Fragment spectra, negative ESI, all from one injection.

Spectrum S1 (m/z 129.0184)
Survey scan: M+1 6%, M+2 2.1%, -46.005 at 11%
> 15 %: [57.033 [C3H5O- (loss of C2O3)], 67.018 [C4H3O- (loss of CH2O3)], 77.052, 85.029 [C4H5O2- (loss of CO2)], 86.968, 102.021, 112.912, 129.018 [C5H5O4- precursor]]
≤ 15 %: [53.031, 55.018 [C3H3O- (loss of C2H2O3)]]
ID: Composition C5H5O4-; not identified further. Estimated probability 1.00. It comes off at 4.7 min. Energy setting: 30.

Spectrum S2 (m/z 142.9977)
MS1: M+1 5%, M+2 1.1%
> 15 %: [71.013 [C3H3O2- (loss of C2O3)], 124.987, 142.998 [C5H3O5- precursor]]
≤ 15 %: [53.002 [C3HO- (loss of C2H2O4)], 53.079, 59.013 [C2H3O2- (loss of C3O3)], 80.997 [C4HO2- (loss of CH2O3)], 87.008 [C3H3O3- (loss of C2O2)], 96.992 [C4HO3- (loss of CH2O2)], 112.987 [C4HO4- (loss of CH2O)], 140.982]
ID: Composition C5H3O5-; not identified further. Estimated probability 1.00. It comes off at 5.0 min. Energy setting: 30.

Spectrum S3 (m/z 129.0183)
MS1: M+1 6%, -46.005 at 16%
> 15 %: [57.033 [C3H5O- (loss of C2O3)], 64.888, 67.018 [C4H3O- (loss of CH2O3)], 85.028 [C4H5O2- (loss of CO2)], 102.021, 129.018 [C5H5O4- precursor]]
≤ 15 %: [55.018 [C3H3O- (loss of C2H2O3)], 65.013, 69.008, 95.067]
ID: Composition C5H5O4-; not identified further. Estimated probability 1.00. It comes off at 5.1 min. Energy setting: 30.

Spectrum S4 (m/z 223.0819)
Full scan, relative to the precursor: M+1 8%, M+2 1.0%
> 15 %: [59.013 [C2H3O2-]]
≤ 15 %: [141.016, 144.995, 163.060 [C6H11O5- (loss of C2H4O2)]]
ID: Composition C8H15O7-; not identified further. Estimated probability 1.00. It comes off at 5.3 min. Energy setting: 30.
Ranked candidates for C6H12O5 [M+CH3COO]-: 0.49 Rhamnose, CC1OC(O)C(O)C(O)C1O | 0.08 1,5-anhydro-glucitol, OCC1OCC(O)C(O)C1O | 0.43 not listed

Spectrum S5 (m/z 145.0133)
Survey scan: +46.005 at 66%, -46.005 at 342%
> 15 %: [59.013 [C2H3O2- (loss of C3H2O3)], 71.013 [C3H3O2- (loss of C2H2O3)], 83.013 [C4H3O2- (loss of CH2O3)], 101.060, 115.003 [C4H3O4- (loss of CH2O)], 127.003 [C5H3O4- (loss of H2O)], 145.014 [C5H5O5- precursor]]
ID: Composition C5H5O5-; not identified further. Estimated probability 0.92. It comes off at 5.4 min. Energy setting: 30.

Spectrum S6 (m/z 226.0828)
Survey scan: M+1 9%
> 15 %: [61.987, 93.045 [C5H5N2-]]
≤ 15 %: [57.033, 66.034, 74.024, 85.028, 99.008 [C4H3O3-], 111.008 [C5H3O3-], 112.987 [C4HO4-], 122.060, 129.018, 135.055 [C7H7N2O- (loss of C2H5NO3)], 143.990, 144.066 [C6H10NO3- (loss of C3H2N2O)], 173.008, 194.045, 207.942, 226.083 [C9H12N3O4- precursor]]
ID: The ion is best explained as C9H12N3O4-. It comes off at 5.8 min. Energy setting: 30.

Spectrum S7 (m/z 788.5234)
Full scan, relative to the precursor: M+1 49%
> 15 %: [281.248, 283.243, 327.233]
≤ 15 %: [59.013 [C2H3O2-], 78.958 [O3P-], 140.011 [C2H7NO4P-], 196.037 [C5H11NO5P-], 229.196 [C17H25-], 478.294 [C30H40NO4-]]
ID: Head-group and chain ions give phosphatidylethanolamine: PE 18:1_22:6, C45H76NO8P, [M-H]-. It comes off at 6.3 min. Energy setting: 30.

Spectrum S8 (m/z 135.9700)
> 15 %: [135.970 [C2H2NO4S- precursor]]
≤ 15 %: [79.956, 80.964 [HO3S- (loss of C2HNO)], 89.013, 94.979, 105.959 [CNO3S- (loss of CH2O)]]
ID: Likely formula C2H3NO4S ([M-H]-, ion C2H2NO4S-). Estimated probability 0.99. It comes off at 6.4 min. Energy setting: 30.
Ranked candidates for C2H3NO4S [M-H]-: 0.19 isocyanatomethanesulfonic acid, O=C=NCS(=O)(=O)O | 0.05 O=C1COS(=O)(=O)N1 (in silico) | 0.76 not listed

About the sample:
Organism or sample type: Mus musculus
MS platform: Thermo Q Exactive HF-X Orbitrap
Extract: acetonitrile/methanol/water 4/4/2
Method: HILIC negative mode
Genotype: hepatic Pptc7 knockout
Material: Liver
Treatment: fasting 18 h
Run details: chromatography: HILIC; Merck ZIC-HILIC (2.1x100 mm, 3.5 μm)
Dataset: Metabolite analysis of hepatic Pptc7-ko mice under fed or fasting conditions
